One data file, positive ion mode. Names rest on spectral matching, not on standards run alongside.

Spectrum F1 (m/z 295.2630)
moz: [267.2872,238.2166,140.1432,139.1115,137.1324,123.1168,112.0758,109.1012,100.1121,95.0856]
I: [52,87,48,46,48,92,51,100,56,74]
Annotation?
Ion formula C19H35O2+; adduct and structure open. Observed at 1354 s.
Peak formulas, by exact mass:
95.0856 C7H11+
109.1012 C8H13+ (C11H22O2 lost)
123.1168 C9H15+ (C10H20O2 lost)
137.1324 C10H17+ (C9H18O2 lost)
139.1115 C9H15O+ (C10H20O lost)

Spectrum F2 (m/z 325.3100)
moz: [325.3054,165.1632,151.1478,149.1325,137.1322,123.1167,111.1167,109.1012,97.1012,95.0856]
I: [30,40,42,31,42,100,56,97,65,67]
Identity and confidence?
Likely formula C21H40O2 ([M+H]+, ion C21H41O2+). Observed at 1362 s.
Peak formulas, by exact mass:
95.0856 C7H11+
97.1012 C7H13+
109.1012 C8H13+
111.1167 C8H15+
123.1167 C9H15+
137.1322 C10H17+ (C11H24O2 lost)
149.1325 C11H17+ (C10H24O2 lost)
151.1478 C11H19+ (C10H22O2 lost)
165.1632 C12H21+ (C9H20O2 lost)

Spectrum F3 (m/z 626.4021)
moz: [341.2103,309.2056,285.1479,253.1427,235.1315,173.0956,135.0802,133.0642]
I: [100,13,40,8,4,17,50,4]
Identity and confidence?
Likely formula C37H52O7 ([M+NH4]+, ion C37H56NO7+). Likely class: Benzene and substituted derivatives. Observed at 1366 s.
Peak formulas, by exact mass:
133.0642 C9H9O+
135.0802 C9H11O+
173.0956 C12H13O+
235.1315 C14H19O3+
253.1427 C14H21O4+
285.1479 C18H21O3+
309.2056 C18H29O4+
341.2103 C22H29O3+

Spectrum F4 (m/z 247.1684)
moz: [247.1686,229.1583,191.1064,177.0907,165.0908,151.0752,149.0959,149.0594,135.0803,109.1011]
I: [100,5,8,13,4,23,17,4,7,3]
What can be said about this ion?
Ion formula C16H23O2+; adduct and structure open. Observed at 1371 s.
Peak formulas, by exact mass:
109.1011 C8H13+ (C8H10O2 lost)
135.0803 C9H11O+ (C7H12O lost)
149.0594 C9H9O2+ (C7H14 lost)
149.0959 C10H13O+ (C6H10O lost)
151.0752 C9H11O2+ (C7H12 lost)
165.0908 C10H13O2+ (C6H10 lost)
177.0907 C11H13O2+ (C5H10 lost)
191.1064 C12H15O2+ (C4H8 lost)
229.1583 C16H21O+ (H2O lost)
247.1686 C16H23O2+ precursor

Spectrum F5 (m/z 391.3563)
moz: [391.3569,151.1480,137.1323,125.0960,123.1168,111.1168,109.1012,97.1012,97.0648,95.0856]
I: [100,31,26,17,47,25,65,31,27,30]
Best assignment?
Precursor ion composition C26H47O2+; no structure assigned. Observed at 1392 s.
Peak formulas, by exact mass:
95.0856 C7H11+
97.0648 C6H9O+
97.1012 C7H13+
109.1012 C8H13+
111.1168 C8H15+
123.1168 C9H15+
125.0960 C8H13O+
137.1323 C10H17+
151.1480 C11H19+
391.3569 C26H47O2+ precursor

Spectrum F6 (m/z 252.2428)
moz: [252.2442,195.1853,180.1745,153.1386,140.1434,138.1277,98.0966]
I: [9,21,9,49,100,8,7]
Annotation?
Likely formula C15H29N3 ([M+H]+, ion C15H30N3+). Observed at 1392 s.
Peak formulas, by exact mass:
98.0966 C6H12N+ (C9H18N2 lost)
138.1277 C9H16N+ (C6H14N2 lost)
140.1434 C9H18N+ (C6H12N2 lost)
153.1386 C9H17N2+ (C6H13N lost)
180.1745 C12H22N+ (C3H8N2 lost)
195.1853 C12H23N2+ (C3H7N lost)
252.2442 C15H30N3+ precursor

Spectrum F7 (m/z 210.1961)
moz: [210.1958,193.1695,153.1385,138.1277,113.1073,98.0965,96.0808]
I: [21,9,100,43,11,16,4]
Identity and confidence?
Likely formula C12H23N3 ([M+H]+, ion C12H24N3+). Observed at 1399 s.
Peak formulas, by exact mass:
96.0808 C6H10N+ (C6H14N2 lost)
98.0965 C6H12N+ (C6H12N2 lost)
113.1073 C6H13N2+ (C6H11N lost)
138.1277 C9H16N+ (C3H8N2 lost)
153.1385 C9H17N2+ (C3H7N lost)
193.1695 C12H21N2+ (NH3 lost)
210.1958 C12H24N3+ precursor

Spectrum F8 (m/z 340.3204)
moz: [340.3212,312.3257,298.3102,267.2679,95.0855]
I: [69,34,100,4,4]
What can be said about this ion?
Ion formula C21H42NO2+; adduct and structure open. Observed at 1404 s.
Ranked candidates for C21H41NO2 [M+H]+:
N-acetyl-N-methyloctadecanamide, CCCCCCCCCCCCCCCCCC(=O)N(C)C(C)=O (10%)
not listed (90%)
Peak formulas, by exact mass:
95.0855 C7H11+
267.2679 C18H35O+ (C3H7NO lost)
298.3102 C19H40NO+ (C2H2O lost)
312.3257 C20H42NO+ (CO lost)
340.3212 C21H42NO2+ precursor

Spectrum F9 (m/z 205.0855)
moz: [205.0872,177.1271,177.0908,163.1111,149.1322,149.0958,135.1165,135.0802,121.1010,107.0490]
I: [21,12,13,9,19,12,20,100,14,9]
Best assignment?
Ion formula C12H13O3+; adduct and structure open. Observed at 1406 s.
Peak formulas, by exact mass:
107.0490 C7H7O+ (C5H6O2 lost)
121.1010 C9H13+ (C3O3 lost)
135.0802 C9H11O+ (C3H2O2 lost)
149.0958 C10H13O+ (C2O2 lost)
177.0908 C11H13O2+ (CO lost)
205.0872 C12H13O3+ precursor

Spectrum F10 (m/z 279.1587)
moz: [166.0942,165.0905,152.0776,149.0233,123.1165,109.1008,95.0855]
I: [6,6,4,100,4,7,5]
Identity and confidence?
Likely formula C16H22O4 ([M+H]+, ion C16H23O4+). Likely class: Benzene and substituted derivatives. Observed at 1408 s.
Ranked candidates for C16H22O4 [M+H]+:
Dibutyl phthalate, CCCCOC(=O)c1ccccc1C(=O)OCCCC (7%)
Octyl hydrogen phthalate, CCCCCCCCOC(=O)c1ccccc1C(=O)O (4%)
Diisobutyl phthalate, CC(C)COC(=O)c1ccccc1C(=O)OCC(C)C (3%)
not listed (86%)
Peak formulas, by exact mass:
95.0855 C7H11+ (C9H12O4 lost)
109.1008 C8H13+ (C8H10O4 lost)
123.1165 C9H15+ (C7H8O4 lost)
149.0233 C8H5O3+ (C8H18O lost)
165.0905 C10H13O2+ (C6H10O2 lost)

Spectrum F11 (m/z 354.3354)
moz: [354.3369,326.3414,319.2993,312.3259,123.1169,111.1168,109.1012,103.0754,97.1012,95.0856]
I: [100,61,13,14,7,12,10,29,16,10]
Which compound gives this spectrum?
Likely formula C22H43NO2 ([M+H]+, ion C22H44NO2+). Observed at 1419 s.
Peak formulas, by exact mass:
95.0856 C7H11+
97.1012 C7H13+
103.0754 C5H11O2+
109.1012 C8H13+
111.1168 C8H15+
123.1169 C9H15+
312.3259 C20H42NO+ (C2H2O lost)
319.2993 C22H39O+ (H2O + NH3 lost)
326.3414 C21H44NO+ (CO lost)
354.3369 C22H44NO2+ precursor

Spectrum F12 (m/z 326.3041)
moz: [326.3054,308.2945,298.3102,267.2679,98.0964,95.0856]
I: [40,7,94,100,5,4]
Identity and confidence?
Likely formula C20H39NO2 ([M+H]+, ion C20H40NO2+). Observed at 1427 s.
Ranked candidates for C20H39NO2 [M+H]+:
N-(2-oxoethyl)octadecanamide, CCCCCCCCCCCCCCCCCC(=O)NCC=O (13%)
not listed (87%)
Peak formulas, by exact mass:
95.0856 C7H11+
98.0964 C6H12N+
267.2679 C18H35O+ (C2H5NO lost)
298.3102 C19H40NO+ (CO lost)
308.2945 C20H38NO+ (H2O lost)
326.3054 C20H40NO2+ precursor

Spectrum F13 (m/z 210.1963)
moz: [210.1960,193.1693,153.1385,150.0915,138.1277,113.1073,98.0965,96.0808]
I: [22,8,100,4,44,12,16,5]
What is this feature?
Likely formula C12H23N3 ([M+H]+, ion C12H24N3+). Observed at 1472 s.
Peak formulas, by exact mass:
96.0808 C6H10N+ (C6H14N2 lost)
98.0965 C6H12N+ (C6H12N2 lost)
113.1073 C6H13N2+ (C6H11N lost)
138.1277 C9H16N+ (C3H8N2 lost)
153.1385 C9H17N2+ (C3H7N lost)
193.1693 C12H21N2+ (NH3 lost)
210.1960 C12H24N3+ precursor

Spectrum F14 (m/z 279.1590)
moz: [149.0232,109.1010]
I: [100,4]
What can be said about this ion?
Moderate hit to Dibutyl phthalate, CCCCOC(=O)c1ccccc1C(=O)OCCCC; C16H22O4 as [M+H]+. The formula is firmer than the structure. (Benzene and substituted derivatives). Observed at 1473 s.
Peak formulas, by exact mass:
109.1010 C8H13+ (C8H10O4 lost)
149.0232 C8H5O3+ (C8H18O lost)

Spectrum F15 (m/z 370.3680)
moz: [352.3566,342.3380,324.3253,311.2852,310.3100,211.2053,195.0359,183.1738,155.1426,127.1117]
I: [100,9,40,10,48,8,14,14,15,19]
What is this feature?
Tentative composition C23H48NO2+. Observed at 1478 s.
Peak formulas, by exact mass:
127.1117 C8H15O+
155.1426 C10H19O+
183.1738 C12H23O+ (C11H25NO lost)
211.2053 C14H27O+ (C9H21NO lost)
310.3100 C20H40NO+ (C3H8O lost)
324.3253 C21H42NO+ (C2H6O lost)
342.3380 C21H44NO2+ (C2H4 lost)
352.3566 C23H46NO+ (H2O lost)

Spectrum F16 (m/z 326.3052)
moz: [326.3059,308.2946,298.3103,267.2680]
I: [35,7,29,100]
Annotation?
Likely formula C20H39NO2 ([M+H]+, ion C20H40NO2+). Observed at 1489 s.
Ranked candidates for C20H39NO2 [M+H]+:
N-(2-oxoethyl)octadecanamide, CCCCCCCCCCCCCCCCCC(=O)NCC=O (20%)
not listed (80%)
Peak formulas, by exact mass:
267.2680 C18H35O+ (C2H5NO lost)
298.3103 C19H40NO+ (CO lost)
308.2946 C20H38NO+ (H2O lost)
326.3059 C20H40NO2+ precursor

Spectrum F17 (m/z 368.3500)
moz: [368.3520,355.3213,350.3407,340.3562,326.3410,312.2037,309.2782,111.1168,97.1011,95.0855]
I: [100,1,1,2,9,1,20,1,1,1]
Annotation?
Tentative composition C23H46NO2+. Observed at 1503 s.
Peak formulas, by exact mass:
95.0855 C7H11+
97.1011 C7H13+
111.1168 C8H15+
309.2782 C20H37O2+ (C3H9N lost)
326.3410 C21H44NO+ (C2H2O lost)
340.3562 C22H46NO+ (CO lost)
350.3407 C23H44NO+ (H2O lost)
368.3520 C23H46NO2+ precursor

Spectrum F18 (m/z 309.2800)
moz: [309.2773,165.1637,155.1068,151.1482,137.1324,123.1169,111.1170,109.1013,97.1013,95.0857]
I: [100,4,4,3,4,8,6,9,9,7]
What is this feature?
Ion formula C20H37O2+; adduct and structure open. Observed at 1508 s.
Peak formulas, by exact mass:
95.0857 C7H11+
97.1013 C7H13+
109.1013 C8H13+
111.1170 C8H15+ (C12H22O2 lost)
123.1169 C9H15+ (C11H22O2 lost)
137.1324 C10H17+ (C10H20O2 lost)
151.1482 C11H19+ (C9H18O2 lost)
155.1068 C9H15O2+ (C11H22 lost)
165.1637 C12H21+ (C8H16O2 lost)
309.2773 C20H37O2+ precursor

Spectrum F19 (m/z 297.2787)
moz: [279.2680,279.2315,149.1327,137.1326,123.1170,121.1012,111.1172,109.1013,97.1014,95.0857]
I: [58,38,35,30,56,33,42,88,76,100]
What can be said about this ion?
Likely formula C19H36O2 ([M+H]+, ion C19H37O2+). Observed at 1510 s.
Peak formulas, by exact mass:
95.0857 C7H11+
97.1014 C7H13+
109.1013 C8H13+ (C11H24O2 lost)
111.1172 C8H15+ (C11H22O2 lost)
121.1012 C9H13+ (C10H24O2 lost)
123.1170 C9H15+ (C10H22O2 lost)
137.1326 C10H17+ (C9H20O2 lost)
149.1327 C11H17+ (C8H20O2 lost)
279.2680 C19H35O+ (H2O lost)

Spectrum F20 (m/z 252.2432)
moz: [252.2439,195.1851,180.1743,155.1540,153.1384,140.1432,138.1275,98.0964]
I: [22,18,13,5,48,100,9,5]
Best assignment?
Likely formula C15H29N3 ([M+H]+, ion C15H30N3+). Observed at 1516 s.
Peak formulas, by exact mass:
98.0964 C6H12N+ (C9H18N2 lost)
138.1275 C9H16N+ (C6H14N2 lost)
140.1432 C9H18N+ (C6H12N2 lost)
153.1384 C9H17N2+ (C6H13N lost)
155.1540 C9H19N2+ (C6H11N lost)
180.1743 C12H22N+ (C3H8N2 lost)
195.1851 C12H23N2+ (C3H7N lost)
252.2439 C15H30N3+ precursor

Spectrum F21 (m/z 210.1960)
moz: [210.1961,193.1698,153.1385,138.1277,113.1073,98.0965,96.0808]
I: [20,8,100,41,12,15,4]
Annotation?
Likely formula C12H23N3 ([M+H]+, ion C12H24N3+). Observed at 1532 s.
Peak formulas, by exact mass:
96.0808 C6H10N+ (C6H14N2 lost)
98.0965 C6H12N+ (C6H12N2 lost)
113.1073 C6H13N2+ (C6H11N lost)
138.1277 C9H16N+ (C3H8N2 lost)
153.1385 C9H17N2+ (C3H7N lost)
193.1698 C12H21N2+ (NH3 lost)
210.1961 C12H24N3+ precursor

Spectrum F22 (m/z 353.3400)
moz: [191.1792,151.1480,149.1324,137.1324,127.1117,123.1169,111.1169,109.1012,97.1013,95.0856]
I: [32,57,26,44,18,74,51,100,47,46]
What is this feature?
Likely formula C23H44O2 ([M+H]+, ion C23H45O2+). Observed at 1533 s.
Peak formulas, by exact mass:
95.0856 C7H11+
97.1013 C7H13+
109.1012 C8H13+
111.1169 C8H15+
123.1169 C9H15+
127.1117 C8H15O+
137.1324 C10H17+
149.1324 C11H17+
151.1480 C11H19+
191.1792 C14H23+ (C9H22O2 lost)

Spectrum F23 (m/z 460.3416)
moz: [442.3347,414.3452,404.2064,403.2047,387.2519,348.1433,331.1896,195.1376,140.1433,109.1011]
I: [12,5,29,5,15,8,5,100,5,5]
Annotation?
Ion formula C28H46NO4+; adduct and structure open. Observed at 1539 s.
Ranked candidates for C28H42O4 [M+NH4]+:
CC(C)(C)c1cc(OOc2cc(C(C)(C)C)c(O)c(C(C)(C)C)c2)cc(C(C)(C)C)c1O (21%)
not listed (79%)
Peak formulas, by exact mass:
109.1011 C8H13+
140.1433 C9H18N+
195.1376 C12H19O2+
331.1896 C20H27O4+ (C8H19N lost)
387.2519 C24H35O4+ (C4H11N lost)

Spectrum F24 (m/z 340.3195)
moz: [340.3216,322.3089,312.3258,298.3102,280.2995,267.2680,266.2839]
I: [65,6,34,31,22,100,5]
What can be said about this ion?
Likely formula C21H41NO2 ([M+H]+, ion C21H42NO2+). Observed at 1547 s.
Peak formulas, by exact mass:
266.2839 C18H36N+ (C3H6O2 lost)
267.2680 C18H35O+ (C3H7NO lost)
280.2995 C19H38N+ (C2H4O2 lost)
298.3102 C19H40NO+ (C2H2O lost)
312.3258 C20H42NO+ (CO lost)
322.3089 C21H40NO+ (H2O lost)
340.3216 C21H42NO2+ precursor

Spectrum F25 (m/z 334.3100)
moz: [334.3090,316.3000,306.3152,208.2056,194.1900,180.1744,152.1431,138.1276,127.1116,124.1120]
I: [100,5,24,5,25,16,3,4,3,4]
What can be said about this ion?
Ion formula C22H40NO+; adduct and structure open. Observed at 1562 s.
Peak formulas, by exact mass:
124.1120 C8H14N+
127.1116 C8H15O+
138.1276 C9H16N+ (C13H24O lost)
152.1431 C10H18N+ (C12H22O lost)
180.1744 C12H22N+ (C10H18O lost)
194.1900 C13H24N+ (C9H16O lost)
208.2056 C14H26N+ (C8H14O lost)
306.3152 C21H40N+ (CO lost)
316.3000 C22H38N+ (H2O lost)
334.3090 C22H40NO+ precursor

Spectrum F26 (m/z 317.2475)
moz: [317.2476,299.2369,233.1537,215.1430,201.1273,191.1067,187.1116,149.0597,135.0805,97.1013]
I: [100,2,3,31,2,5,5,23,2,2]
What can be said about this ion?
Likely formula C21H32O2 ([M+H]+, ion C21H33O2+). Observed at 1565 s.
Peak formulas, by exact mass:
97.1013 C7H13+
135.0805 C9H11O+ (C12H22O lost)
149.0597 C9H9O2+ (C12H24 lost)
187.1116 C13H15O+ (C8H18O lost)
191.1067 C12H15O2+ (C9H18 lost)
201.1273 C14H17O+ (C7H16O lost)
215.1430 C15H19O+ (C6H14O lost)
233.1537 C15H21O2+ (C6H12 lost)
299.2369 C21H31O+ (H2O lost)
317.2476 C21H33O2+ precursor

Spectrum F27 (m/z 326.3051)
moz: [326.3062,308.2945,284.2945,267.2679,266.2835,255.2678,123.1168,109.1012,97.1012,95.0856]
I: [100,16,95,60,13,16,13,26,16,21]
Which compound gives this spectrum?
Likely formula C20H39NO2 ([M+H]+, ion C20H40NO2+). Observed at 1570 s.
Ranked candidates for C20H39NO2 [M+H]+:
N-(2-oxoethyl)octadecanamide, CCCCCCCCCCCCCCCCCC(=O)NCC=O (36%)
not listed (64%)
Peak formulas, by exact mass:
95.0856 C7H11+
97.1012 C7H13+
109.1012 C8H13+
123.1168 C9H15+
255.2678 C17H35O+ (C3H5NO lost)
266.2835 C18H36N+ (C2H4O2 lost)
267.2679 C18H35O+ (C2H5NO lost)
284.2945 C18H38NO+ (C2H2O lost)
308.2945 C20H38NO+ (H2O lost)
326.3062 C20H40NO2+ precursor

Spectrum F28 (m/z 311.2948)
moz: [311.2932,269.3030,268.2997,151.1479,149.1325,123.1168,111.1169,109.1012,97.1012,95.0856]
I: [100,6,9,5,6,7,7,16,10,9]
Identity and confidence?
Likely formula C20H38O2 ([M+H]+, ion C20H39O2+). Observed at 1579 s.
Peak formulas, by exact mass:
95.0856 C7H11+
97.1012 C7H13+
109.1012 C8H13+
111.1169 C8H15+
123.1168 C9H15+ (C11H24O2 lost)
149.1325 C11H17+ (C9H22O2 lost)
151.1479 C11H19+ (C9H20O2 lost)
311.2932 C20H39O2+ precursor

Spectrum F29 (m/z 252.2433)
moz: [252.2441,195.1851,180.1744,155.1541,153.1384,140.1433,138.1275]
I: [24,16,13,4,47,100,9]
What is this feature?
Likely formula C15H29N3 ([M+H]+, ion C15H30N3+). Observed at 1580 s.
Peak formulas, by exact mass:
138.1275 C9H16N+ (C6H14N2 lost)
140.1433 C9H18N+ (C6H12N2 lost)
153.1384 C9H17N2+ (C6H13N lost)
155.1541 C9H19N2+ (C6H11N lost)
180.1744 C12H22N+ (C3H8N2 lost)
195.1851 C12H23N2+ (C3H7N lost)
252.2441 C15H30N3+ precursor

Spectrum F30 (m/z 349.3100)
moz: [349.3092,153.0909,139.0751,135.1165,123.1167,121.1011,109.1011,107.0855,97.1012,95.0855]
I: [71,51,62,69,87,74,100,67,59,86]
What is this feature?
Tentative composition C23H41O2+. Observed at 1584 s.
Peak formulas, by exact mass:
95.0855 C7H11+
97.1012 C7H13+
107.0855 C8H11+
109.1011 C8H13+
121.1011 C9H13+
123.1167 C9H15+
135.1165 C10H15+
139.0751 C8H11O2+
153.0909 C9H13O2+ (C14H28 lost)
349.3092 C23H41O2+ precursor

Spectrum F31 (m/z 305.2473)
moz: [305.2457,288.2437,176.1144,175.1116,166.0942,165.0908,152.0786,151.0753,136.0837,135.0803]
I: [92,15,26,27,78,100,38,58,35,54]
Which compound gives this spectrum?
Ion formula C20H33O2+; adduct and structure open. Observed at 1593 s.
Peak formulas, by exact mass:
135.0803 C9H11O+ (C11H22O lost)
151.0753 C9H11O2+ (C11H22 lost)
165.0908 C10H13O2+ (C10H20 lost)
175.1116 C12H15O+ (C8H18O lost)
288.2437 C20H32O+•
305.2457 C20H33O2+ precursor

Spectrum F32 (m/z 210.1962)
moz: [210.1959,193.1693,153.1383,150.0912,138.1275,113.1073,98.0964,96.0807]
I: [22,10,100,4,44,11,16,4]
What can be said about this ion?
Likely formula C12H23N3 ([M+H]+, ion C12H24N3+). Observed at 1597 s.
Peak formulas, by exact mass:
96.0807 C6H10N+ (C6H14N2 lost)
98.0964 C6H12N+ (C6H12N2 lost)
113.1073 C6H13N2+ (C6H11N lost)
138.1275 C9H16N+ (C3H8N2 lost)
153.1383 C9H17N2+ (C3H7N lost)
193.1693 C12H21N2+ (NH3 lost)
210.1959 C12H24N3+ precursor

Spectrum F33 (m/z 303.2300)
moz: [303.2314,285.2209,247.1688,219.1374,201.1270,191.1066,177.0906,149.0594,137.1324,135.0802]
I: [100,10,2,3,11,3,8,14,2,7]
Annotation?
Ion formula C20H31O2+; adduct and structure open. Observed at 1601 s.
Peak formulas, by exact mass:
135.0802 C9H11O+ (C11H20O lost)
137.1324 C10H17+ (C10H14O2 lost)
149.0594 C9H9O2+ (C11H22 lost)
177.0906 C11H13O2+ (C9H18 lost)
191.1066 C12H15O2+ (C8H16 lost)
201.1270 C14H17O+ (C6H14O lost)
219.1374 C14H19O2+ (C6H12 lost)
247.1688 C16H23O2+ (C4H8 lost)
285.2209 C20H29O+ (H2O lost)
303.2314 C20H31O2+ precursor

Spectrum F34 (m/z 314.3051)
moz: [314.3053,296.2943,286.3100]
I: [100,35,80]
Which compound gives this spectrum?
Likely formula C19H39NO2 ([M+H]+, ion C19H40NO2+). Observed at 1609 s.
Peak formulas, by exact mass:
286.3100 C18H40NO+ (CO lost)
296.2943 C19H38NO+ (H2O lost)
314.3053 C19H40NO2+ precursor

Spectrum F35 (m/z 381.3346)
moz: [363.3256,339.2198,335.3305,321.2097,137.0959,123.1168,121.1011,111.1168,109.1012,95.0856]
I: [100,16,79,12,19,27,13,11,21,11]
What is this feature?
Ion formula C24H45O3+; adduct and structure open. Observed at 1614 s.
Peak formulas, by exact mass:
95.0856 C7H11+
109.1012 C8H13+
111.1168 C8H15+
121.1011 C9H13+
123.1168 C9H15+
137.0959 C9H13O+
335.3305 C23H43O+ (CH2O2 lost)
363.3256 C24H43O2+ (H2O lost)

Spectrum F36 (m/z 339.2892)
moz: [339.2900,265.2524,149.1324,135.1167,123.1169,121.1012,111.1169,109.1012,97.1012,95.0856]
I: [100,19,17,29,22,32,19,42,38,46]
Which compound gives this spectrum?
Ion formula C21H39O3+; adduct and structure open. Observed at 1621 s.
Peak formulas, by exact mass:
95.0856 C7H11+
97.1012 C7H13+
109.1012 C8H13+
111.1169 C8H15+
121.1012 C9H13+
123.1169 C9H15+
135.1167 C10H15+
149.1324 C11H17+ (C10H22O3 lost)
265.2524 C18H33O+ (C3H6O2 lost)
339.2900 C21H39O3+ precursor

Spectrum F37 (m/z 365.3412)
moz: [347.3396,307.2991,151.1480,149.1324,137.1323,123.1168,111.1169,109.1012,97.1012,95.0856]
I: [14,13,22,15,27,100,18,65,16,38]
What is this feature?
Likely formula C24H44O2 ([M+H]+, ion C24H45O2+). Observed at 1627 s.
Peak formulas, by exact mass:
95.0856 C7H11+
97.1012 C7H13+
109.1012 C8H13+
111.1169 C8H15+
123.1168 C9H15+
137.1323 C10H17+
149.1324 C11H17+
151.1480 C11H19+
307.2991 C21H39O+ (C3H6O lost)

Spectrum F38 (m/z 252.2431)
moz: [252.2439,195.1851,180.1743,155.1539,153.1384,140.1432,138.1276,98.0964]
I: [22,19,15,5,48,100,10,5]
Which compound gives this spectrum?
Likely formula C15H29N3 ([M+H]+, ion C15H30N3+). Observed at 1643 s.
Peak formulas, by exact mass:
98.0964 C6H12N+ (C9H18N2 lost)
138.1276 C9H16N+ (C6H14N2 lost)
140.1432 C9H18N+ (C6H12N2 lost)
153.1384 C9H17N2+ (C6H13N lost)
155.1539 C9H19N2+ (C6H11N lost)
180.1743 C12H22N+ (C3H8N2 lost)
195.1851 C12H23N2+ (C3H7N lost)
252.2439 C15H30N3+ precursor

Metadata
Sample origin: Homo sapiens
Acquired on: LTQ Orbitrap Velos
Time: 36 h
Material: primary human airway epithelial cells
Treatment: icMERS-CoV infection
Method: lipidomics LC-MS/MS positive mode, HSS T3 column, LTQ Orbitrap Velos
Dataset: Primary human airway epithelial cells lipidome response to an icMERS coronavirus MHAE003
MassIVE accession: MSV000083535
